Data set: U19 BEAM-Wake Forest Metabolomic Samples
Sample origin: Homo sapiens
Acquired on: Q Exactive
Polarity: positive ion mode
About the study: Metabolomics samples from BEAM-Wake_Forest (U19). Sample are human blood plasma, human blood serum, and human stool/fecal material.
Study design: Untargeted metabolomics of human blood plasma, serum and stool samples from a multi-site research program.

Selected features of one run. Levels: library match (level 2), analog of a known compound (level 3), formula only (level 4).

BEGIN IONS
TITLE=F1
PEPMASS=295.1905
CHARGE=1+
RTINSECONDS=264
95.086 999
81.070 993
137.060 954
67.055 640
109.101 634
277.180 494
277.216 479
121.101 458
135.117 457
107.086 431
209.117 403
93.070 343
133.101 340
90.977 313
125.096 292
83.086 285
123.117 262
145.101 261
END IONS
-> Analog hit: FA 18:3;O2 | [M+H-H2O]+ | delta +1.9793 | +O -CH2. Ion formula C17H27O4+. The formula is firmer than the structure.
Peaks:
67.055 C5H7+
81.070 C6H9+
83.086 C6H11+
93.070 C7H9+
95.086 C7H11+
107.086 C8H11+
109.101 C8H13+
121.101 C9H13+
123.117 C9H15+
125.096 C8H13O+
133.101 C10H13+
135.117 C10H15+
137.060 C8H9O2+
145.101 C11H13+
277.180 C17H25O3+ loss of H2O

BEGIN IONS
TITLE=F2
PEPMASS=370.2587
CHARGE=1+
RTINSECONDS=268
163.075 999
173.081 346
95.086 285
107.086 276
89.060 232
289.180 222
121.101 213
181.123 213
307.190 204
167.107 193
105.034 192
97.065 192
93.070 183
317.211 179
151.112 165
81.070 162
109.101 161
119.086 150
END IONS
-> The ion is C20H36NO5+. Confidence 0.96.
Peaks:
81.070 C6H9+
93.070 C7H9+
95.086 C7H11+
97.065 C6H9O+
105.034 C7H5O+
107.086 C8H11+
109.101 C8H13+
119.086 C9H11+
121.101 C9H13+
151.112 C10H15O+
163.075 C10H11O2+
167.107 C10H15O2+
173.081 C8H13O4+
181.123 C11H17O2+
289.180 C18H25O3+ loss of C2H11NO2
307.190 C18H27O4+ loss of C2H9NO
317.211 C20H29O3+ loss of 2 H2O + NH3

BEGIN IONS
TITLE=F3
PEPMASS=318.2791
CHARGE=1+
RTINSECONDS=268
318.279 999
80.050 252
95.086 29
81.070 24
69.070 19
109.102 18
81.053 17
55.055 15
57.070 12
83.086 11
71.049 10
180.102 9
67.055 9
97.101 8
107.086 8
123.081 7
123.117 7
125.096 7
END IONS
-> The ion is C21H36NO+. Confidence 1.00.
Peaks:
55.055 C4H7+
57.070 C4H9+
69.070 C5H9+
71.049 C4H7O+
80.050 C5H6N+
81.070 C6H9+
83.086 C6H11+
95.086 C7H11+
109.102 C8H13+
318.279 C21H36NO+ precursor

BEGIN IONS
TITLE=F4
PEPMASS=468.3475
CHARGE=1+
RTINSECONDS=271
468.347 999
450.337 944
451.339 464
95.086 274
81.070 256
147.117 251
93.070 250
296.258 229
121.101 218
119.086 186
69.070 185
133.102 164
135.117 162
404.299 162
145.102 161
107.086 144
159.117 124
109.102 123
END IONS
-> The ion is C30H46NO3+. Confidence 0.95.
Peaks:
69.070 C5H9+
81.070 C6H9+
93.070 C7H9+
95.086 C7H11+
107.086 C8H11+
109.102 C8H13+
119.086 C9H11+
121.101 C9H13+
133.102 C10H13+
135.117 C10H15+
145.102 C11H13+
147.117 C11H15+
159.117 C12H15+
296.258 C18H34NO2+
450.337 C30H44NO2+ loss of H2O
468.347 C30H46NO3+ precursor

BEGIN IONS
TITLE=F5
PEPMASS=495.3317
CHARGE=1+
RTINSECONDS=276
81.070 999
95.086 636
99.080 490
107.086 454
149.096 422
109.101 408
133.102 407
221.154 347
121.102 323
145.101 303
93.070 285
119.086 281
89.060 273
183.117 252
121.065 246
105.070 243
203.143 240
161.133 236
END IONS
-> The ion is C28H47O7+. Confidence 0.99.
Peaks:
81.070 C6H9+
93.070 C7H9+
95.086 C7H11+
99.080 C6H11O+
105.070 C8H9+
107.086 C8H11+
109.101 C8H13+
119.086 C9H11+
121.065 C8H9O+
121.102 C9H13+
133.102 C10H13+
145.101 C11H13+
149.096 C10H13O+
161.133 C12H17+
183.117 C14H15+
203.143 C14H19O+
221.154 C14H21O2+
Possible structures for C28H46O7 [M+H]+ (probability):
Pladienolide A, CCC(O)C(C)C1OC1CC(C)C=CC=C(C)C1OC(=O)CC(O)CCC(C)(O)C(O)C=CC1C (0.10)
CCC(O)C(C)C1OC1CC(C)C=CC=CC1OC(=O)C(C)C(O)CCC(C)(O)C(O)C=CC1C (0.07)
CCC(O)C(C)C1OC1CC(C)(O)C=CC=C(C)C1OC(=O)CC(O)CCC(C)(O)CC=CC1C (0.04)
CCC(O)C(C)C1OC1CC(C)C=CC=C(C)C1OC(=O)CC(O)CCC(C)(O)CCC(=O)C1C (0.03)
something else (0.76)

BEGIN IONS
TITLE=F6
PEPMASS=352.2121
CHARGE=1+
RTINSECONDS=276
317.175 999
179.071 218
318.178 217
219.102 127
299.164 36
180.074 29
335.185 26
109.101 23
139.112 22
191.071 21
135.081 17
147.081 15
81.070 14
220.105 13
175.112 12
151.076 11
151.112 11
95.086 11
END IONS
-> The ion is C19H30NO5+. Confidence 1.00.
Peaks:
179.071 C10H11O3+
219.102 C13H15O3+
317.175 C19H25O4+ loss of H2O + NH3

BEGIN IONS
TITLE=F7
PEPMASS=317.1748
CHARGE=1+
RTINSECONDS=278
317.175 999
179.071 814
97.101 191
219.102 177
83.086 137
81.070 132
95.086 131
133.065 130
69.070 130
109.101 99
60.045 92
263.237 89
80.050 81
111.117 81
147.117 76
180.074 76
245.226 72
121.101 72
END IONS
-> The ion is C19H25O4+. Confidence 0.99.
Peaks:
69.070 C5H9+
81.070 C6H9+
83.086 C6H11+
95.086 C7H11+
97.101 C7H13+
109.101 C8H13+
111.117 C8H15+
121.101 C9H13+
133.065 C9H9O+
147.117 C11H15+
179.071 C10H11O3+
219.102 C13H15O3+ loss of C6H10O
317.175 C19H25O4+ precursor

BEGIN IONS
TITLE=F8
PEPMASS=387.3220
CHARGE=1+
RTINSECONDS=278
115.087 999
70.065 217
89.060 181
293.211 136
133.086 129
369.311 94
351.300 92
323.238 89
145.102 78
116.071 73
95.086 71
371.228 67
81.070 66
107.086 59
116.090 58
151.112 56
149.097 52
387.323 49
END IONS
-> Ion C21H43N2O4+, likely [M+H]+ of C21H42N2O4; structure open. Class: Carboxylic acids and derivatives. Confidence 0.96.
Peaks:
70.065 C4H8N+
81.070 C6H9+
95.086 C7H11+
107.086 C8H11+
115.087 C5H11N2O+
116.071 C5H10NO2+
145.102 C11H13+
149.097 C10H13O+
151.112 C10H15O+
369.311 C21H41N2O3+ loss of H2O
387.323 C21H43N2O4+ precursor

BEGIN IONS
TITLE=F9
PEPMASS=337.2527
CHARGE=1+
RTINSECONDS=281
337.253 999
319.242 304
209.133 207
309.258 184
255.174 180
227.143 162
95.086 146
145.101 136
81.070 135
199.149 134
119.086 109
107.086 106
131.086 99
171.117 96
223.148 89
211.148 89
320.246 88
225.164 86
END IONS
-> The ion is C24H33O+. Confidence 0.90.
Peaks:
81.070 C6H9+
95.086 C7H11+
107.086 C8H11+
119.086 C9H11+
131.086 C10H11+
145.101 C11H13+
171.117 C13H15+
199.149 C15H19+
209.133 C16H17+
211.148 C16H19+
223.148 C17H19+
225.164 C17H21+
227.143 C16H19O+
255.174 C18H23O+ loss of C6H10
309.258 C23H33+ loss of CO
319.242 C24H31+ loss of H2O
337.253 C24H33O+ precursor

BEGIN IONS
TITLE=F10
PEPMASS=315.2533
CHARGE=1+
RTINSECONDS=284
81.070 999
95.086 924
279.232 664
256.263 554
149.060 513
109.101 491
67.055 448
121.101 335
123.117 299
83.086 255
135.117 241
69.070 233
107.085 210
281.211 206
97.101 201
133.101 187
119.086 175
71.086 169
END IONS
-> Ion C18H35O4+, likely [M+H]+ of C18H34O4; structure open. Confidence 0.78.
Peaks:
67.055 C5H7+
69.070 C5H9+
71.086 C5H11+
81.070 C6H9+
83.086 C6H11+
95.086 C7H11+
97.101 C7H13+
107.085 C8H11+
109.101 C8H13+
119.086 C9H11+
121.101 C9H13+
123.117 C9H15+
133.101 C10H13+
135.117 C10H15+
279.232 C18H31O2+ loss of 2 H2O
281.211 C17H29O3+ loss of CH6O
Possible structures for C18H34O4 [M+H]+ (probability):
18-hydroxy-(9,10)-epoxy-octadecanoate, O=C(O)CCCCCCCC1OC1CCCCCCCCO (0.10)
something else (0.90)

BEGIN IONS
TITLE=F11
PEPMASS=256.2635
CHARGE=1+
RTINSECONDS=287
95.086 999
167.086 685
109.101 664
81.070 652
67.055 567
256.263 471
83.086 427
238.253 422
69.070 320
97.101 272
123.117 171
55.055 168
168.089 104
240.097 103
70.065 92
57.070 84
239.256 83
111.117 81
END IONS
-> The ion is C16H34NO+. Confidence 1.00.
Peaks:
55.055 C4H7+
57.070 C4H9+
67.055 C5H7+
69.070 C5H9+
70.065 C4H8N+
81.070 C6H9+
83.086 C6H11+
95.086 C7H11+
97.101 C7H13+
109.101 C8H13+
111.117 C8H15+
123.117 C9H15+
238.253 C16H32N+ loss of H2O
256.263 C16H34NO+ precursor

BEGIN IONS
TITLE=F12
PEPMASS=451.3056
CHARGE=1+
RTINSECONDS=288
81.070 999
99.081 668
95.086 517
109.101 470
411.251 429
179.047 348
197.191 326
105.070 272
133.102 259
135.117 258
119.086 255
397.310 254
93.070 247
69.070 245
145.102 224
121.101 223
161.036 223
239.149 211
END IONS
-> The ion is C26H43O6+. Confidence 0.95.
Peaks:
69.070 C5H9+
81.070 C6H9+
93.070 C7H9+
95.086 C7H11+
99.081 C6H11O+
105.070 C8H9+
109.101 C8H13+
119.086 C9H11+
121.101 C9H13+
133.102 C10H13+
135.117 C10H15+
145.102 C11H13+
197.191 C13H25O+
239.149 C10H23O6+

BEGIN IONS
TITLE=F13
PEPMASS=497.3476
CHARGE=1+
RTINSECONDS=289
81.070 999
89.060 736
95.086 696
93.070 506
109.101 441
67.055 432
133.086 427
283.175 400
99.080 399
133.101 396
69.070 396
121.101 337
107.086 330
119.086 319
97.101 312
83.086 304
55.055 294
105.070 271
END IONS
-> Tentative composition C28H49O7+. Another ion of the same compound would help confirm this. Confidence 0.77.
Peaks:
55.055 C4H7+
67.055 C5H7+
69.070 C5H9+
81.070 C6H9+
83.086 C6H11+
93.070 C7H9+
95.086 C7H11+
97.101 C7H13+
99.080 C6H11O+
105.070 C8H9+
107.086 C8H11+
109.101 C8H13+
119.086 C9H11+
121.101 C9H13+
133.101 C10H13+
283.175 C12H27O7+

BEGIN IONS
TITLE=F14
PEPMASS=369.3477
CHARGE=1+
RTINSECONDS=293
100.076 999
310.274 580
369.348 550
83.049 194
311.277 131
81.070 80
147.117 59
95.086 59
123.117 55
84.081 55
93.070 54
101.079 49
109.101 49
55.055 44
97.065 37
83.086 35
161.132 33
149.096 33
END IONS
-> The ion is C22H45N2O2+. Confidence 0.93.
Peaks:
55.055 C4H7+
81.070 C6H9+
83.049 C5H7O+
84.081 C5H10N+
93.070 C7H9+
95.086 C7H11+
100.076 C5H10NO+
109.101 C8H13+
123.117 C9H15+
147.117 C11H15+
310.274 C19H36NO2+ loss of C3H9N
369.348 C22H45N2O2+ precursor

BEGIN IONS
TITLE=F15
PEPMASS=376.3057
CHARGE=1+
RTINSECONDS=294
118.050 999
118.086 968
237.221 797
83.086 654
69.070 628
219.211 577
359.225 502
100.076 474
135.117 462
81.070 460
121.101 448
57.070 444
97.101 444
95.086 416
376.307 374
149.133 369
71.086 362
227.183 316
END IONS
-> Tentative composition C20H42NO5+. Confidence 0.87.
Peaks:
57.070 C4H9+
69.070 C5H9+
71.086 C5H11+
81.070 C6H9+
83.086 C6H11+
95.086 C7H11+
97.101 C7H13+
100.076 C5H10NO+
118.050 C4H8NO3+
118.086 C5H12NO2+
121.101 C9H13+
135.117 C10H15+
149.133 C11H17+
376.307 C20H42NO5+ precursor

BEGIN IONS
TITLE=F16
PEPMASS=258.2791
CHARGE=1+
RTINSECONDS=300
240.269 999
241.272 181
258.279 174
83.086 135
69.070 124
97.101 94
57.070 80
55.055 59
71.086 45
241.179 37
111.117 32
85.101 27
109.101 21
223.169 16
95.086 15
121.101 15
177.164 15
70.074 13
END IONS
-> Ion C16H36NO+, likely [M+H]+ of C16H35NO; structure open. Confidence 0.98.
Peaks:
55.055 C4H7+
57.070 C4H9+
69.070 C5H9+
71.086 C5H11+
83.086 C6H11+
97.101 C7H13+
240.269 C16H34N+ loss of H2O
258.279 C16H36NO+ precursor
Possible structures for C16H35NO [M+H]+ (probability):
1-aminohexadecan-2-ol, CCCCCCCCCCCCCCC(O)CN (0.22)
CCCCCCCCCCCCC(O)CCCN (in silico) (0.03)
something else (0.75)

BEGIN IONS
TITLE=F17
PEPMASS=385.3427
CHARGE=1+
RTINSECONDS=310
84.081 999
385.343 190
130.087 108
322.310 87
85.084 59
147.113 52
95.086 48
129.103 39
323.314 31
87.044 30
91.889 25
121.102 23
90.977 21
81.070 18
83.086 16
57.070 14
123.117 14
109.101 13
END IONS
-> Ion C22H45N2O3+, likely [M+H]+ of C22H44N2O3; structure open. Class: Carboxylic acids and derivatives. Confidence 0.97.
Peaks:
84.081 C5H10N+
95.086 C7H11+
130.087 C6H12NO2+
147.113 C6H15N2O2+
322.310 C21H40NO+ loss of CH5NO2
385.343 C22H45N2O3+ precursor
Possible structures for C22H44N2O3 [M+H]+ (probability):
2-amino-6-(hexadecanoylamino)hexanoic acid, CCCCCCCCCCCCCCCC(=O)NCCCCC(N)C(=O)O (0.18)
Lys-C16:0, CCCCCCCCCCCCCCCC(=O)NC(CCCCN)C(=O)O (0.12)
something else (0.70)

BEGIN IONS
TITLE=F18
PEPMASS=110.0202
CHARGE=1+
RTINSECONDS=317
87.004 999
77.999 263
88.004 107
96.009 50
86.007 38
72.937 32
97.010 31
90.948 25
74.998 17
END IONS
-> Not annotated.

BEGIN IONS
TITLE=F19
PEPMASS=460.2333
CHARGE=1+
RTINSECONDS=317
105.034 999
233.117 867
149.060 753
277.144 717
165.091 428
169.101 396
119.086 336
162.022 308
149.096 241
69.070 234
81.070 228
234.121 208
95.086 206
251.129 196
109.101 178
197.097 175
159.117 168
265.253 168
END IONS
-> Ion C25H34NO7+, likely [M+NH4]+ of C25H30O7; structure open. Class: Benzene and substituted derivatives. Confidence 0.92.
Peaks:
69.070 C5H9+
81.070 C6H9+
95.086 C7H11+
105.034 C7H5O+
109.101 C8H13+
119.086 C9H11+
149.060 C9H9O2+
149.096 C10H13O+
159.117 C12H15+
165.091 C10H13O2+
169.101 C13H13+
197.097 C14H13O+
233.117 C14H17O3+
251.129 C14H19O4+
277.144 C16H21O4+

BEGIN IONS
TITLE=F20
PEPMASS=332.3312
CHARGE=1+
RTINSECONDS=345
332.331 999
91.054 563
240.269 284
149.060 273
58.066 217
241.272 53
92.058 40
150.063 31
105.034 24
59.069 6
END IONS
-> [M]+ of C23H42N: Benzyl-dimethyl-tetradecylammonium, CCCCCCCCCCCCCC[N+](C)(C)Cc1ccccc1, or an isomer much like it. Class: Benzene and substituted derivatives. Confidence 0.95.
Peaks:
58.066 C3H8N+
91.054 C7H7+
240.269 C16H34N+ loss of C7H8
332.331 C23H42N+ precursor
Possible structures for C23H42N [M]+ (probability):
Benzyl-dimethyl-tetradecylammonium, CCCCCCCCCCCCCC[N+](C)(C)Cc1ccccc1 (0.95)
something else (0.05)

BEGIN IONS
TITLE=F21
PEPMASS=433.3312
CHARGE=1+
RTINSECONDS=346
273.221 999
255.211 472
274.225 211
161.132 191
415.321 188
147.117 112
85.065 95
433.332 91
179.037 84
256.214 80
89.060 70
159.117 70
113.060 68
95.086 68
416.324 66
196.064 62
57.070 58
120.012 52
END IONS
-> The ion is C27H45O4+. Confidence 1.00.
Peaks:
57.070 C4H9+
85.065 C5H9O+
95.086 C7H11+
113.060 C6H9O2+
147.117 C11H15+
159.117 C12H15+
161.132 C12H17+
255.211 C19H27+
273.221 C19H29O+
415.321 C27H43O3+ loss of H2O
433.332 C27H45O4+ precursor

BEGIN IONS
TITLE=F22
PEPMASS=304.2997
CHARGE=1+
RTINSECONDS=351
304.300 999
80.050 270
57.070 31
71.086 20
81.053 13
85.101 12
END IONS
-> The ion is C21H38N+. Class: Pyridines and derivatives. Confidence 1.00.
Peaks:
57.070 C4H9+
71.086 C5H11+
80.050 C5H6N+
85.101 C6H13+
304.300 C21H38N+ precursor

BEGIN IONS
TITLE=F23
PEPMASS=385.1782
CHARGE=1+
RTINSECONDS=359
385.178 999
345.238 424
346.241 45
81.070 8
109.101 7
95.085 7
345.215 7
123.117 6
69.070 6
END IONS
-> Unknown.

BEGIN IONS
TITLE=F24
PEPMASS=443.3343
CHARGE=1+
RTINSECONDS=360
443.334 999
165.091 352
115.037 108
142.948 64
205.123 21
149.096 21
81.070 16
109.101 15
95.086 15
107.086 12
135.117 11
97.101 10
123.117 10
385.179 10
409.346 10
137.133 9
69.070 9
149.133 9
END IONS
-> Ion C23H48NaO6+, likely [M+Na]+ of C23H48O6; structure open. Class: Organooxygen compounds. Another ion of the same compound would help confirm this. Confidence 0.92.
Peaks:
81.070 C6H9+
95.086 C7H11+
109.101 C8H13+
115.037 C3H8NaO3+
149.096 C10H13O+
165.091 C10H13O2+
443.334 C23H48NaO6+ precursor

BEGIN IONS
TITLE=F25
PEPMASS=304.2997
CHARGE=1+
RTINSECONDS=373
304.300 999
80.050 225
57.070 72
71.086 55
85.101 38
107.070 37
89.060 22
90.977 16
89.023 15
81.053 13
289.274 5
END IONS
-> [M]+ of C21H38N: Cetylpyridinium, CCCCCCCCCCCCCCCC[n+]1ccccc1, or an isomer much like it. Class: Pyridines and derivatives. Confidence 0.93.
Peaks:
57.070 C4H9+
71.086 C5H11+
80.050 C5H6N+
85.101 C6H13+
304.300 C21H38N+ precursor
Possible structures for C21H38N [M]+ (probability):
Cetylpyridinium, CCCCCCCCCCCCCCCC[n+]1ccccc1 (0.93)
something else (0.07)

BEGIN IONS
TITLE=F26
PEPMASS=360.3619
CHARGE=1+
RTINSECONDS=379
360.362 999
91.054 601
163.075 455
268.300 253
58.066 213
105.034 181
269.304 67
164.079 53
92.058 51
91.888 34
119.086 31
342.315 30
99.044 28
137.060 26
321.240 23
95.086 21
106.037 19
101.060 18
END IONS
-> [M]+ of C25H46N: Cetalkonium, CCCCCCCCCCCCCCCC[N+](C)(C)Cc1ccccc1, or an isomer much like it. Class: Benzene and substituted derivatives. Confidence 0.98.
Peaks:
58.066 C3H8N+
91.054 C7H7+
119.086 C9H11+
268.300 C18H38N+ loss of C7H8
360.362 C25H46N+ precursor
Possible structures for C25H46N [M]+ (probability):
Cetalkonium, CCCCCCCCCCCCCCCC[N+](C)(C)Cc1ccccc1 (0.98)
something else (0.02)

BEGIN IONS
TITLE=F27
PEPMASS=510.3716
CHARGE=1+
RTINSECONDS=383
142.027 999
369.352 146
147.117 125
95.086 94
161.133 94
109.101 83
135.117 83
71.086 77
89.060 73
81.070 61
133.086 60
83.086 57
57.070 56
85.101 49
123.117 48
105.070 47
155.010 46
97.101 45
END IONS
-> C29H52NO4P, [M+H]+: CC(C)CCCC(C)C1CCC2C3CC=C4CC(OP(=O)(O)OCCN)CCC4(C)C3CCC12C or an isomer (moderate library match).
Peaks:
71.086 C5H11+
81.070 C6H9+
83.086 C6H11+
95.086 C7H11+
97.101 C7H13+
105.070 C8H9+
109.101 C8H13+
123.117 C9H15+
135.117 C10H15+
142.027 C2H9NO4P+
147.117 C11H15+
161.133 C12H17+
369.352 C27H45+

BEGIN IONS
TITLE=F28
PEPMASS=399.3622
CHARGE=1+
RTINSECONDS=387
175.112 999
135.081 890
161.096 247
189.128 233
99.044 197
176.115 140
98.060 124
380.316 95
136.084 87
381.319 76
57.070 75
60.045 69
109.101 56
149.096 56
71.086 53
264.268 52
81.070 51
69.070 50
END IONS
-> The ion is C28H47O+. Confidence 0.96.
Peaks:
57.070 C4H9+
69.070 C5H9+
71.086 C5H11+
81.070 C6H9+
109.101 C8H13+
135.081 C9H11O+
149.096 C10H13O+
161.096 C11H13O+
175.112 C12H15O+
189.128 C13H17O+
Possible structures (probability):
CC(=CCCC1(C)CCc2ccc(C)c(C)c2O1)CCCC(C)CCCC(C)C as [M+H]+ (0.15)
Beta-tocopherol, Cc1cc(O)c(C)c2c1OC(C)(CCCC(C)CCCC(C)CCCC(C)C)CC2 as [M+H-H2O]+ (0.04)
something else (0.81)

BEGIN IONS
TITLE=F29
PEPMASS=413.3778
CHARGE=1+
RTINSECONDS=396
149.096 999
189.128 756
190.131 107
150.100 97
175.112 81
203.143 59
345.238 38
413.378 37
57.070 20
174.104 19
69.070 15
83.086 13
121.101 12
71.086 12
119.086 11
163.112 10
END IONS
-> The ion is C29H49O+. Class: Prenol lipids. Confidence 1.00.
Peaks:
149.096 C10H13O+
175.112 C12H15O+
189.128 C13H17O+
203.143 C14H19O+
413.378 C29H49O+ precursor
